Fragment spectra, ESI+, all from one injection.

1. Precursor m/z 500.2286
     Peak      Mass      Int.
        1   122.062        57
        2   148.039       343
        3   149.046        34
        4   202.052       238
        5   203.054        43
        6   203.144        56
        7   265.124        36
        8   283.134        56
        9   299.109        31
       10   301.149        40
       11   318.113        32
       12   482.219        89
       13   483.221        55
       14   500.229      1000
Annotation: Ion C27H34NO8+, likely [M+H]+ of C27H33NO8; structure open. Likely class: Steroids and steroid derivatives. Retention 182 s.
Structure candidates for C27H33NO8 [M+H]+, most likely first: 10% 1,11-dideacetyl pyripyropene A, CC(=O)OC1CC2C(C)(CO)C(O)CCC2(C)C2C(O)c3c(cc(-c4cccnc4)oc3=O)OC12C | 6% COC1OCC2(C)C(CCC3(C)C2CC(O)C2(C)Oc4cc(-c5cccnc5)oc(=O)c4C(O)C32)O1 | 6% CC(=O)OCC1(C)C(O)CCC2(C)C1CC(O)C1(C)Oc3cc(-c4cccnc4)oc(=O)c3C(O)C21 (in silico) | 78% something else
Annotated peaks: 148.039: C8H6NO2+ | 202.052: C11H8NO3+ | 203.144: C14H19O+ | 265.124: C18H17O2+ | 283.134: C18H19O3+ | 482.219: C27H32NO7+ (H2O lost) | 500.229: precursor

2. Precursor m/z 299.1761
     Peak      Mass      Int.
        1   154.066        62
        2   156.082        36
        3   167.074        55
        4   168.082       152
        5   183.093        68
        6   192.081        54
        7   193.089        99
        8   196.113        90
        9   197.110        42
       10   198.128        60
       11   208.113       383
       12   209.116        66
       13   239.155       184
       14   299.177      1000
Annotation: [M+H]+, C18H22N2O2, CC(=O)OC1C(C)CN(C)C2Cc3c[nH]c4cccc(c34)C12, Roquefortine A [level 2]. Retention 14 s.
Annotated peaks: 154.066: C11H8N+ (C7H15NO2 lost) | 156.082: C11H10N+ (C7H13NO2 lost) | 167.074: C12H9N+• | 168.082: C12H10N+ (C6H13NO2 lost) | 183.093: C12H11N2+ (C6H12O2 lost) | 193.089: C14H11N+• | 196.113: C14H14N+ (C4H9NO2 lost) | 198.128: C14H16N+ (C4H7NO2 lost) | 208.113: C15H14N+ (C3H9NO2 lost) | 239.155: C16H19N2+ from *C1C(C)CN(C)C2Cc3c[nH]c4cccc(c34)C12 | 299.177: precursor

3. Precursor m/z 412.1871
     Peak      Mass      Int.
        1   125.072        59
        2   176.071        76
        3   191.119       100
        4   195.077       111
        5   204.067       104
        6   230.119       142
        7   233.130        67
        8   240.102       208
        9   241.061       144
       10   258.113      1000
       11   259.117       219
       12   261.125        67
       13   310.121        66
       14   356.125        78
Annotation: Composition C22H26N3O5+; not identified further. Retention 201 s.
Annotated peaks: 125.072: C6H9N2O+ | 176.071: C10H10NO2+ | 191.119: C11H15N2O+ | 195.077: C9H11N2O3+ | 204.067: C11H10NO3+ | 230.119: C14H16NO2+ (C8H10N2O3 lost) | 233.130: C13H17N2O2+ (C9H9NO3 lost) | 240.102: C15H14NO2+ (C7H12N2O3 lost) | 241.061: C13H9N2O3+ (C9H17NO2 lost) | 258.113: C15H16NO3+ (C7H10N2O2 lost) | 261.125: C14H17N2O3+ (C8H9NO2 lost) | 310.121: C17H16N3O3+ (C5H10O2 lost) | 356.125: C18H18N3O5+ (C4H8 lost)

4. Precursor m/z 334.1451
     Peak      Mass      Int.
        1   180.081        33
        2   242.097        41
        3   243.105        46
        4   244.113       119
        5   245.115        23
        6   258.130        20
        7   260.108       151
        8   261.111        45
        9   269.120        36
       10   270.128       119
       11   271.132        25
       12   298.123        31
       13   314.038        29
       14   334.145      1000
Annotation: Best ion formula, uncertain: C21H20NO3+. Retention 191 s.
Annotated peaks: 180.081: C13H10N+ (C8H10O3 lost) | 242.097: C18H12N+ (C3H8O3 lost) | 243.105: C18H13N+• | 244.113: C18H14N+ (C3H6O3 lost) | 258.130: C19H16N+ (C2H4O3 lost) | 260.108: C18H14NO+ (C3H6O2 lost) | 269.120: C20H15N+• | 270.128: C20H16N+ (CH2O2 + H2O lost) | 298.123: C21H16NO+ (2 H2O lost) | 334.145: precursor

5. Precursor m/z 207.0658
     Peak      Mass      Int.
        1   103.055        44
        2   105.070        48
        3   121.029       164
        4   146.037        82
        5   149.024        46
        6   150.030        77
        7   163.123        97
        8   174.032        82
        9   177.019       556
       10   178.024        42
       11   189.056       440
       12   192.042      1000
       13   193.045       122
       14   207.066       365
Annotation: Composition C11H11O4+; not identified further. Retention 178 s.
Annotated peaks: 103.055: C8H7+ (C3H4O4 lost) | 105.070: C8H9+ (C3H2O4 lost) | 121.029: C7H5O2+ (C4H6O2 lost) | 149.024: C8H5O3+ (C3H6O lost) | 177.019: C9H5O4+ (C2H6 lost) | 189.056: C11H9O3+ (H2O lost) | 192.042: C10H8O4+• | 207.066: precursor

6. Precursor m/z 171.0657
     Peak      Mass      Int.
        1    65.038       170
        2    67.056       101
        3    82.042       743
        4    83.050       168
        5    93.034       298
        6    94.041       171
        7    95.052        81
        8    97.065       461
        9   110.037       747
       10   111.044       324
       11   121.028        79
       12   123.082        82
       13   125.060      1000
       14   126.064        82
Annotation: Ion C8H11O4+, likely [M+H]+ of C8H10O4; structure open. Retention 152 s.
Structure candidates for C8H10O4 [M+H]+, most likely first: 47% Penicillic acid, C=C(C)C(=O)C(=CC(=O)O)OC | 8% 5-hydroxy-4-methoxy-5-prop-1-en-2-ylfuran-2-one, C=C(C)C1(O)OC(=O)C=C1OC | 6% Aspersclerotiorone G, C=C(OC)C1(O)OC(=O)C=C1C | 5% 3-methoxy-6,6-dimethylpyran-2,5-dione, COC1=CC(=O)C(C)(C)OC1=O | 34% something else
Annotated peaks: 83.050: C5H7O+ (C3H4O3 lost) | 93.034: C6H5O+ (C2H6O3 lost) | 94.041: C6H6O+• | 97.065: C6H9O+ (C2H2O3 lost) | 110.037: C6H6O2+• | 111.044: C6H7O2+ (C2H4O2 lost) | 121.028: C7H5O2+ (CH6O2 lost) | 125.060: C7H9O2+ (CH2O2 lost)

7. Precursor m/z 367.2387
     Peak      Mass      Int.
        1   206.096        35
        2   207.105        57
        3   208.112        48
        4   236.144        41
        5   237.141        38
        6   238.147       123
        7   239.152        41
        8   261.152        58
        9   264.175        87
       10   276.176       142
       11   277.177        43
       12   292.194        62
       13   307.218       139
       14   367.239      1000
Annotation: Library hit: Fumigaclavine C; C23H30N2O2; [M+H]+; C=CC(C)(C)c1[nH]c2cccc3c2c1CC1C3C(OC(C)=O)C(C)CN1C. Retention 212 s.
Annotated peaks: 207.105: C15H13N+• | 208.112: C15H14N+ (C8H17NO2 lost) | 236.144: C17H18N+ (C6H13NO2 lost) | 238.147: C16H18N2+• | 261.152: C19H19N+• | 264.175: C19H22N+ (C4H9NO2 lost) | 276.176: C20H22N+ (C3H9NO2 lost) | 292.194: C20H24N2+• | 307.218: C21H27N2+ from *C1C(C)CN(C)C2Cc3c(C(C)(C)C=C)[nH]c4cccc(c34)C12 | 367.239: precursor

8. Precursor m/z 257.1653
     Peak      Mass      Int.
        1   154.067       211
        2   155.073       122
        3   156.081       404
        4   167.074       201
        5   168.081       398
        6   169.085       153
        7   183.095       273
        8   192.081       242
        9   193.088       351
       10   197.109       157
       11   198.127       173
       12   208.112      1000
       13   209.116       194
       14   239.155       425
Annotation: Ion C16H21N2O+, likely [M+H]+ of C16H20N2O; structure open. Retention 154 s.
Structure candidates for C16H20N2O [M+H]+, most likely first: 19% Chanoclavine-I, CNC1Cc2c[nH]c3cccc(c23)C1C=C(C)CO | 81% something else
Annotated peaks: 155.073: C11H9N+• | 156.081: C11H10N+ (C5H11NO lost) | 167.074: C12H9N+• | 168.081: C12H10N+ (C4H11NO lost) | 208.112: C15H14N+ (CH7NO lost) | 239.155: C16H19N2+ (H2O lost)

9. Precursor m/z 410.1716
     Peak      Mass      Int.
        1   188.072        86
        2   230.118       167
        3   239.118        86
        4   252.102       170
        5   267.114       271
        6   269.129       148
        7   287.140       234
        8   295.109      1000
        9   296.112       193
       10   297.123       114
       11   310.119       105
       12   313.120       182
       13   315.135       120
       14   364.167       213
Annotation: Ion C22H24N3O5+, likely [M+H]+ of C22H23N3O5; structure open. Retention 209 s.
Annotated peaks: 188.072: C11H10NO2+ | 230.118: C14H16NO2+ (C8H8N2O3 lost) | 239.118: C15H15N2O+ (C7H9NO4 lost) | 267.114: C16H15N2O2+ (C6H9NO3 lost) | 269.129: C16H17N2O2+ (C6H7NO3 lost) | 287.140: C16H19N2O3+ (C6H5NO2 lost) | 295.109: C17H15N2O3+ (C5H9NO2 lost) | 297.123: C17H17N2O3+ (C5H7NO2 lost) | 310.119: C17H16N3O3+ (C5H8O2 lost) | 313.120: C17H17N2O4+ (C5H7NO lost) | 315.135: C17H19N2O4+ (C5H5NO lost) | 364.167: C21H22N3O3+ (CH2O2 lost)

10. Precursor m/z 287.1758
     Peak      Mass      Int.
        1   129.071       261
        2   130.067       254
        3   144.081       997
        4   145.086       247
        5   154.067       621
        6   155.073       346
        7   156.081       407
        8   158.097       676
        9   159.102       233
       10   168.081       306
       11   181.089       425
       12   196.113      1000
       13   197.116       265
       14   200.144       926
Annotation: Ion C17H23N2O2+, likely [M+H]+ of C17H22N2O2; structure open. Retention 202 s.
Structure candidates for C17H22N2O2 [M+H]+, most likely first: 13% CNC(Cc1c[nH]c2cccc(CC=C(C)C)c12)C(=O)O | 7% CC(C)CC1c2[nH]c3ccccc3c2CC(C(=O)O)N1C (in silico) | 80% something else
Annotated peaks: 129.071: C10H9+ (C7H14N2O2 lost) | 144.081: C10H10N+ (C7H13NO2 lost) | 154.067: C11H8N+ (C6H15NO2 lost) | 155.073: C11H9N+• | 156.081: C11H10N+ (C6H13NO2 lost) | 158.097: C11H12N+ (C6H11NO2 lost) | 168.081: C12H10N+ (C5H13NO2 lost) | 181.089: C13H11N+• | 196.113: C14H14N+ (C3H9NO2 lost) | 200.144: C14H18N+ (C3H5NO2 lost)

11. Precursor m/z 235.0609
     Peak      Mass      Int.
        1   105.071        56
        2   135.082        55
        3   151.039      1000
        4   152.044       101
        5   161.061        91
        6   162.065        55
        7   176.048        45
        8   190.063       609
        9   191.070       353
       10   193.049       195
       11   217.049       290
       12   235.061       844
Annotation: Ion C12H11O5+, likely [M+H]+ of C12H10O5; structure open. Retention 172 s.
Structure candidates for C12H10O5 [M+H]+, most likely first: 9% Cc1cc(O)cc2oc(CC(=O)O)cc(=O)c12 (in silico) | 5% 2-(5-hydroxy-7-methyl-2-oxochromen-4-yl)acetic acid, Cc1cc(O)c2c(CC(=O)O)cc(=O)oc2c1 | 3% COc1ccc2c(CC(=O)O)cc(=O)oc2c1 | 83% something else
Annotated peaks: 105.071: C8H9+ (C4H2O5 lost) | 151.039: C8H7O3+ (C4H4O2 lost) | 161.061: C10H9O2+ (C2H2O3 lost) | 190.063: C11H10O3+• | 191.070: C11H11O3+ (CO2 lost) | 217.049: C12H9O4+ (H2O lost) | 235.061: precursor

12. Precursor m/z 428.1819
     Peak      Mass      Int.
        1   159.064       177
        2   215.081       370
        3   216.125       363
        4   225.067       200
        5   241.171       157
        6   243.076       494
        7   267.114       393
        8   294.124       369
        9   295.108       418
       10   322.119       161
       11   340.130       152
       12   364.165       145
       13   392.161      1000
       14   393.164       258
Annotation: Best ion formula, uncertain: C22H26N3O6+. Retention 170 s.
Annotated peaks: 215.081: C12H11N2O2+ | 216.125: C10H18NO4+ | 225.067: C13H9N2O2+ | 241.171: C16H21N2+ (C6H5NO6 lost) | 243.076: C13H11N2O3+ (C9H15NO3 lost) | 267.114: C16H15N2O2+ (C6H11NO4 lost) | 294.124: C17H16N3O2+ (C5H10O4 lost) | 295.108: C17H15N2O3+ (C5H11NO3 lost) | 322.119: C18H16N3O3+ (C4H10O3 lost) | 340.130: C18H18N3O4+ (C4H8O2 lost) | 364.165: C21H22N3O3+ (CH2O2 + H2O lost) | 392.161: C22H22N3O4+ (2 H2O lost)

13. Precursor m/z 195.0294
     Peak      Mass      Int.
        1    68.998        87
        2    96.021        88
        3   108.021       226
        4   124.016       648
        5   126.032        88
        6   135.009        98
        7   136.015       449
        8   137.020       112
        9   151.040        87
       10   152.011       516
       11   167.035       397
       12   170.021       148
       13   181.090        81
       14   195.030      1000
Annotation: Ion C9H7O5+, likely [M+H]+ of C9H6O5; structure open. Retention 200 s.
Structure candidates, most likely first: 23% 5-hydroxy-6-methoxy-2-benzofuran-1,3-dione, COc1cc2c(cc1O)C(=O)OC2=O as [M+H]+ | 4% 2,4-dihydroxy-6-methoxycarbonylbenzoic acid, COC(=O)c1cc(O)cc(O)c1C(=O)O as [M+H-H2O]+ | 73% something else
Annotated peaks: 96.021: C5H4O2+• | 108.021: C6H4O2+• | 124.016: C6H4O3+• | 126.032: C6H6O3+• | 136.015: C7H4O3+• | 151.040: C8H7O3+ (CO2 lost) | 152.011: C7H4O4+• | 167.035: C8H7O4+ (CO lost) | 170.021: C7H6O5+• | 195.030: precursor

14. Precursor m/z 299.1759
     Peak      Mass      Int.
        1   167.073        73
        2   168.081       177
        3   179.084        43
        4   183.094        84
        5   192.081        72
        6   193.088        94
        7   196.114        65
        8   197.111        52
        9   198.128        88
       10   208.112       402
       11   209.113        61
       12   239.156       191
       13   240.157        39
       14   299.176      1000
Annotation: Composition C18H23N2O2+; not identified further. Retention 138 s.
Annotated peaks: 167.073: C12H9N+• | 168.081: C12H10N+ (C6H13NO2 lost) | 193.088: C14H11N+• | 198.128: C14H16N+ (C4H7NO2 lost) | 208.112: C15H14N+ (C3H9NO2 lost) | 239.156: C16H19N2+ (C2H4O2 lost) | 299.176: precursor

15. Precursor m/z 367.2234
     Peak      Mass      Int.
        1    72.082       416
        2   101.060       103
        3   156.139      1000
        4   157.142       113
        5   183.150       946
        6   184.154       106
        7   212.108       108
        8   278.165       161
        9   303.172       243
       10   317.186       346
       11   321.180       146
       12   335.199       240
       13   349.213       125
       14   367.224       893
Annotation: Best ion formula, uncertain: C19H31N2O5+. Retention 195 s.
Annotated peaks: 72.082: C4H10N+ | 101.060: C5H9O2+ | 156.139: C9H18NO+ | 183.150: C10H19N2O+ (C9H12O4 lost) | 278.165: C15H22N2O3+• | 303.172: C17H23N2O3+ (C2H8O2 lost) | 317.186: C18H25N2O3+ (CH6O2 lost) | 335.199: C18H27N2O4+ (CH4O lost) | 349.213: C19H29N2O4+ (H2O lost) | 367.224: precursor

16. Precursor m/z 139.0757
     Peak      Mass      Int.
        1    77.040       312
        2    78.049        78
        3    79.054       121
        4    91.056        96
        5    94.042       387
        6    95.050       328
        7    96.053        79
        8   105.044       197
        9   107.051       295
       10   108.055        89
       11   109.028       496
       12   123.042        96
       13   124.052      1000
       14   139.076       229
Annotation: Best ion formula, uncertain: C8H11O2+. May be an in-source fragment. Retention 221 s.
Annotated peaks: 79.054: C6H7+ (C2H4O2 lost) | 94.042: C6H6O+• | 95.050: C6H7O+ (C2H4O lost) | 109.028: C6H5O2+ (C2H6 lost) | 124.052: C7H8O2+• | 139.076: precursor

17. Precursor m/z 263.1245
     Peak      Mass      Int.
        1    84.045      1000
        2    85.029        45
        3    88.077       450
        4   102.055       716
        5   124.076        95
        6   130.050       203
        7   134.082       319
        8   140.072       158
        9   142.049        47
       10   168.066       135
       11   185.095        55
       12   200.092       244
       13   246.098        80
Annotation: Ion C10H19N2O6+, likely [M+H]+ of C10H18N2O6; structure open. Likely class: Carboxylic acids and derivatives. Retention 21 s.
Structure candidates for C10H18N2O6 [M+H]+, most likely first: 21% COCCC(NC(=O)CCC(N)C(=O)O)C(=O)O (in silico) | 79% something else
Annotated peaks: 84.045: C4H6NO+ (C6H13NO5 lost) | 85.029: C4H5O2+ (C6H14N2O4 lost) | 88.077: C4H10NO+ (C6H9NO5 lost) | 102.055: C4H8NO2+ (C6H11NO4 lost) | 124.076: C7H10NO+ (C3H9NO5 lost) | 130.050: C5H8NO3+ (C5H11NO3 lost) | 134.082: C5H12NO3+ (C5H7NO3 lost) | 140.072: C7H10NO2+ (C3H9NO4 lost) | 168.066: C8H10NO3+ (C2H9NO3 lost) | 200.092: C9H14NO4+ (CH5NO2 lost) | 246.098: C10H16NO6+ (NH3 lost)

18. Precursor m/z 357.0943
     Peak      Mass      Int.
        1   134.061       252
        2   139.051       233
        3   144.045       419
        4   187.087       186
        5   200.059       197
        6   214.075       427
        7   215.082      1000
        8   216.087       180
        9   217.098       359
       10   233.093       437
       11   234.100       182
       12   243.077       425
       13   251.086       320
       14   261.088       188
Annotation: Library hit: bisdethiobis(methylthio)gliotoxin; C15H20N2O4S2; [M+H]+; CSC1(CO)C(=O)N2C3C(=CC=CC3O)CC2(SC)C(=O)N1C. Retention 208 s.
Annotated peaks: 134.061: C8H8NO+ | 139.051: C6H7N2O2+ | 144.045: C9H6NO+ | 187.087: C11H11N2O+ (C4H10O3S2 lost) | 214.075: C12H10N2O2+• | 215.082: C12H11N2O2+ (C3H10O2S2 lost) | 217.098: C12H13N2O2+ (C3H8O2S2 lost) | 233.093: C12H13N2O3+ (C3H8OS2 lost) | 243.077: C13H11N2O3+ (C2H10OS2 lost) | 251.086: C12H15N2O2S+ (C3H6O2S lost) | 261.088: C13H13N2O4+ (C2H8S2 lost)

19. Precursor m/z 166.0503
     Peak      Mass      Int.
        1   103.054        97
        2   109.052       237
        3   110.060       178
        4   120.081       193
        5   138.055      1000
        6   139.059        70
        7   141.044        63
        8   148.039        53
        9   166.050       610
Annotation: Composition C8H8NO3+; not identified further. Retention 25 s.
Structure candidates for C8H7NO3 [M+H]+, most likely first: 21% 2-(1-methyl-6-oxo-3-pyridinyl)-2-oxoacetaldehyde, Cn1cc(C(=O)C=O)ccc1=O | 4% 5-Pyridoxolactone, Cc1ncc2c(c1O)COC2=O | 75% something else
Annotated peaks: 109.052: C6H7NO+• | 110.060: C6H8NO+ (C2O2 lost) | 138.055: C7H8NO2+ (CO lost) | 148.039: C8H6NO2+ (H2O lost) | 166.050: precursor

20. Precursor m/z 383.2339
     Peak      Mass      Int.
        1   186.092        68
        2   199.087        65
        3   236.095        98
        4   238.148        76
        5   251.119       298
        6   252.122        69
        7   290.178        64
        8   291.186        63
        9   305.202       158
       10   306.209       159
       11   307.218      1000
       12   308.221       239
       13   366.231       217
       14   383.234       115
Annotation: Best ion formula, uncertain: C23H31N2O3+. Retention 217 s.
Annotated peaks: 186.092: C12H12NO+ (C11H19NO2 lost) | 199.087: C12H11N2O+ (C11H20O2 lost) | 251.119: C16H15N2O+ (C7H16O2 lost) | 291.186: C20H23N2+ (C3H8O3 lost) | 305.202: C21H25N2+ (C2H6O3 lost) | 306.209: C18H28NO3+ (C5H3N lost) | 307.218: C21H27N2+ (C2H4O3 lost) | 366.231: C23H30N2O2+• | 383.234: precursor

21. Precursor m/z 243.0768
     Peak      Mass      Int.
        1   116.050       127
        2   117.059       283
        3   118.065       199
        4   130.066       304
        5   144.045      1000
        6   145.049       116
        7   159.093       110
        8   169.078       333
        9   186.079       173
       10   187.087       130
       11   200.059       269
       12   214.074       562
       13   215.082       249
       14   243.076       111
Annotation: Composition C13H11N2O3+; not identified further. Co-elutes with scan 18, which gives this ion as a fragment: possibly formed in the source. Retention 209 s.
Annotated peaks: 116.050: C8H6N+ (C5H5NO3 lost) | 118.065: C8H8N+ (C5H3NO3 lost) | 130.066: C9H8N+ (C4H3NO3 lost) | 144.045: C9H6NO+ (C4H5NO2 lost) | 169.078: C11H9N2+ (C2H2O3 lost) | 186.079: C11H10N2O+• | 187.087: C11H11N2O+ (C2O2 lost) | 200.059: C11H8N2O2+• | 214.074: C12H10N2O2+• | 215.082: C12H11N2O2+ (CO lost) | 243.076: precursor

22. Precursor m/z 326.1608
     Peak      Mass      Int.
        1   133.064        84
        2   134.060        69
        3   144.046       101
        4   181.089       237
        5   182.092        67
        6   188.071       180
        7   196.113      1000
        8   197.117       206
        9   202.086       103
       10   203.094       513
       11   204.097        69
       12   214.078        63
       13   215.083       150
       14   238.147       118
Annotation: Unknown. Retention 180 s.

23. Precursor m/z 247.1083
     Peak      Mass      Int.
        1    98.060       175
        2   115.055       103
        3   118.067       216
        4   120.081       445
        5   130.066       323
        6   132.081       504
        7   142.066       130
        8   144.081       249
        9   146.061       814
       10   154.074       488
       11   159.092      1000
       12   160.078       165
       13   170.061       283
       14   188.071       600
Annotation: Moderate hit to N-Acetyltryptophan, CC(O)=NC(Cc1c[nH]c2ccccc12)C(=O)O; C13H14N2O3 as [M+H]+. The formula is firmer than the structure. Retention 174 s.
Annotated peaks: 115.055: C9H7+ (C4H8N2O3 lost) | 130.066: C9H8N+ (C4H7NO3 lost) | 132.081: C9H10N+ (C4H5NO3 lost) | 142.066: C10H8N+ (C3H7NO3 lost) | 144.081: C10H10N+ (C3H5NO3 lost) | 146.061: C9H8NO+ (C4H7NO2 lost) | 159.092: C10H11N2+ (C3H4O3 lost) | 170.061: C11H8NO+ (C2H7NO2 lost) | 188.071: C11H10NO2+ (C2H5NO lost)

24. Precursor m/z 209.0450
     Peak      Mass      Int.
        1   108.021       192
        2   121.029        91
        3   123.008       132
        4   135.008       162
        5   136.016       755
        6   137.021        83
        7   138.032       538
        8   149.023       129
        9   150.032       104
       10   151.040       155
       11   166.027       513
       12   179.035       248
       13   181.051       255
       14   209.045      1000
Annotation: Composition C10H9O5+; not identified further. Retention 225 s.
Annotated peaks: 108.021: C6H4O2+• | 121.029: C7H5O2+ (C3H4O3 lost) | 136.016: C7H4O3+• | 138.032: C7H6O3+• | 149.023: C8H5O3+ (C2H4O2 lost) | 150.032: C8H6O3+• | 151.040: C8H7O3+ (C2H2O2 lost) | 166.027: C8H6O4+• | 179.035: C9H7O4+ (CH2O lost) | 181.051: C9H9O4+ (CO lost) | 209.045: precursor

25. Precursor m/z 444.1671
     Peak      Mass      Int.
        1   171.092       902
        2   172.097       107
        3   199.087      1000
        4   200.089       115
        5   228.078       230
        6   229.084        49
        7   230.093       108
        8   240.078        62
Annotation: Ion C24H22N5O4+, likely [M+H]+ of C24H21N5O4; structure open. Retention 214 s.
Structure candidates for C24H21N5O4 [M+H]+, most likely first: 30% BRD-K35234321-001-01-9, CC1C(=O)N2c3ccccc3C3(O)CC4C(=O)NC(C)(c5nc6ccccc6c(=O)n54)N1C23 | 4% CC1NC2N(C1=O)c1ccccc1C21CC2c3nc4ccccc4c(=O)n3C(O1)C(=O)N2C | 3% Fumiquinazoline, CC1NC2N(C1=O)c1ccccc1C21CC2C(=O)NC(C)(O1)c1nc3ccccc3c(=O)n12 | 63% something else
Annotated peaks: 171.092: C11H11N2+ | 199.087: C12H11N2O+ | 228.078: C12H10N3O2+ | 230.093: C12H12N3O2+ | 240.078: C13H10N3O2+

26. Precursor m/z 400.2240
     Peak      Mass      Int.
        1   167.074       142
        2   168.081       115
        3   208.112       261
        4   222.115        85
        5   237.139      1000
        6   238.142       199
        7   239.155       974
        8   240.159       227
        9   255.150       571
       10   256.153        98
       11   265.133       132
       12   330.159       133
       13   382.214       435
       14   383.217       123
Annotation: Ion C22H30N3O4+, likely [M+H]+ of C22H29N3O4; structure open. Retention 172 s.
Annotated peaks: 167.074: C12H9N+• | 168.081: C12H10N+ | 208.112: C15H14N+ (C7H16N2O4 lost) | 237.139: C16H17N2+ (C6H13NO4 lost) | 239.155: C16H19N2+ (C6H11NO4 lost) | 255.150: C16H19N2O+ (C6H11NO3 lost) | 265.133: C17H17N2O+ (C5H13NO3 lost) | 330.159: C18H22N2O4+• | 382.214: C22H28N3O3+ (H2O lost)

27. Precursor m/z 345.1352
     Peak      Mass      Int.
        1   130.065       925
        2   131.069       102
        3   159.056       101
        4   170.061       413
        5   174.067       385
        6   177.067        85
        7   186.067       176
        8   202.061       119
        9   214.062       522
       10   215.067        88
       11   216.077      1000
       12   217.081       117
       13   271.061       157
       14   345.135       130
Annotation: Neutral formula C20H16N4O2 ([M+H]+); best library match Glyantrypine, SMILES c12ccccc1[nH]cc2CC1C(O)=NCc2nc3ccccc3c(=O)n21. Retention 214 s.
Annotated peaks: 130.065: C9H8N+ indolylmethyl (quinolinium) | 159.056: C9H7N2O+ (C11H10N2O lost) | 170.061: C11H8NO+ (C9H9N3O lost) | 174.067: C9H8N3O+ (C11H9NO lost) | 177.067: C9H9N2O2+ (C11H8N2 lost) | 186.067: C10H8N3O+ (C10H9NO lost) | 202.061: C10H8N3O2+ (C10H9N lost) | 214.062: C11H8N3O2+ from *C1C(O)=NCc2nc3ccccc3c(=O)n21 | 216.077: C11H10N3O2+ from *C1C(O)=NCc2nc3ccccc3c(=O)n21 | 345.135: precursor

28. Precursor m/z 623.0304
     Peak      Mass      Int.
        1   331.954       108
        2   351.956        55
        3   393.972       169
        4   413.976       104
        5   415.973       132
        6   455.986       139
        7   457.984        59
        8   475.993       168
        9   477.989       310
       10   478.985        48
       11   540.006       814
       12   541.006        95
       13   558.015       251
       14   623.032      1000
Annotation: Not annotated. Retention 121 s.

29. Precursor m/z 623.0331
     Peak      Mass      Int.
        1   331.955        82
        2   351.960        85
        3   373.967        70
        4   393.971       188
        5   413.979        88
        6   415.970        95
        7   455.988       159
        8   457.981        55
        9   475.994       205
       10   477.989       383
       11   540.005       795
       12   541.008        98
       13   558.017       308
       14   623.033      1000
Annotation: No annotation. Retention 42 s.

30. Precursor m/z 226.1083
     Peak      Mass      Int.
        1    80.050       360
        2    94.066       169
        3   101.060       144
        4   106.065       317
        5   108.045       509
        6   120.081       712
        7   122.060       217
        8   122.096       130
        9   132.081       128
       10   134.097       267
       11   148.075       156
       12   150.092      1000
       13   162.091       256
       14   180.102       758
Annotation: Ion C11H16NO4+, likely [M+H]+ of C11H15NO4; structure open. Retention 159 s.
Annotated peaks: 80.050: C5H6N+ (C6H10O4 lost) | 94.066: C6H8N+ (C5H8O4 lost) | 101.060: C5H9O2+ (C6H7NO2 lost) | 106.065: C7H8N+ (C4H8O4 lost) | 108.045: C6H6NO+ (C5H10O3 lost) | 120.081: C8H10N+ (C3H6O4 lost) | 122.060: C7H8NO+ (C4H8O3 lost) | 122.096: C8H12N+ (C3H4O4 lost) | 132.081: C9H10N+ (C2H6O4 lost) | 134.097: C9H12N+ (C2H4O4 lost) | 150.092: C9H12NO+ (C2H4O3 lost) | 162.091: C10H12NO+ (CH2O2 + H2O lost) | 180.102: C10H14NO2+ (CH2O2 lost)

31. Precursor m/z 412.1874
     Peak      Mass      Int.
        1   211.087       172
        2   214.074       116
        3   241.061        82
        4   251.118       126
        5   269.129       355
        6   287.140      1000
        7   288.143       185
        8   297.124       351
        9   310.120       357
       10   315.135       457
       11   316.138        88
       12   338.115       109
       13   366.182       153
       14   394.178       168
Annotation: Ion C22H26N3O5+, likely [M+H]+ of C22H25N3O5; structure open. Retention 179 s.
Structure candidates for C22H25N3O5 [M+H]+, most likely first: 11% 12,13-dihydroxyfumitremorgin C, COc1ccc2c3c([nH]c2c1)C(C=C(C)C)N1C(=O)C2CCCN2C(=O)C1(O)C3O | 89% something else
Annotated peaks: 211.087: C13H11N2O+ | 214.074: C12H10N2O2+• | 241.061: C13H9N2O3+ (C9H17NO2 lost) | 251.118: C16H15N2O+ (C6H11NO4 lost) | 269.129: C16H17N2O2+ (C6H9NO3 lost) | 287.140: C16H19N2O3+ (C6H7NO2 lost) | 297.124: C17H17N2O3+ (C5H9NO2 lost) | 310.120: C17H16N3O3+ (C5H10O2 lost) | 315.135: C17H19N2O4+ (C5H7NO lost) | 338.115: C18H16N3O4+ (C4H10O lost) | 366.182: C21H24N3O3+ (CH2O2 lost) | 394.178: C22H24N3O4+ (H2O lost)

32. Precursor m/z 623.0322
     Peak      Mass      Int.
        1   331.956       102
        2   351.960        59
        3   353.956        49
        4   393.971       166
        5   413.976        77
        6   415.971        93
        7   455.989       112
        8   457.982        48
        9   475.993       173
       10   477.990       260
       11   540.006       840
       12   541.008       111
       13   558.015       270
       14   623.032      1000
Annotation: No confident match or formula. Retention 76 s.

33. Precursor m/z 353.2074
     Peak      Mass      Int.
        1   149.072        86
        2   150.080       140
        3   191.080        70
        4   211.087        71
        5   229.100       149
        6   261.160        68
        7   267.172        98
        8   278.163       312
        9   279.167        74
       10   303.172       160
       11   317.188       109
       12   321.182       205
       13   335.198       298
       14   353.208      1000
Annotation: Best ion formula, uncertain: C18H29N2O5+. Retention 184 s.
Annotated peaks: 149.072: C8H9N2O+ | 150.080: C8H10N2O+• | 261.160: C15H21N2O2+ (C3H8O3 lost) | 267.172: C14H23N2O3+ (C4H6O2 lost) | 278.163: C15H22N2O3+• | 303.172: C17H23N2O3+ (CH6O2 lost) | 317.188: C18H25N2O3+ (2 H2O lost) | 321.182: C17H25N2O4+ (CH4O lost) | 335.198: C18H27N2O4+ (H2O lost) | 353.208: precursor

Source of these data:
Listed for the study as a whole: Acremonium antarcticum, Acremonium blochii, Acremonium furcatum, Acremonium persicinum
Mass spectrometer: impact HD
Preparation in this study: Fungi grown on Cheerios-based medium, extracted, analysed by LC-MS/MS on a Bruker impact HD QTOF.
Medium: Cheerios-based medium
Method: LC-MS/MS, Bruker impact HD
Study: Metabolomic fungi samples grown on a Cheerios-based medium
Tags: Metabolomic, fungi, Microbes, Cheerios
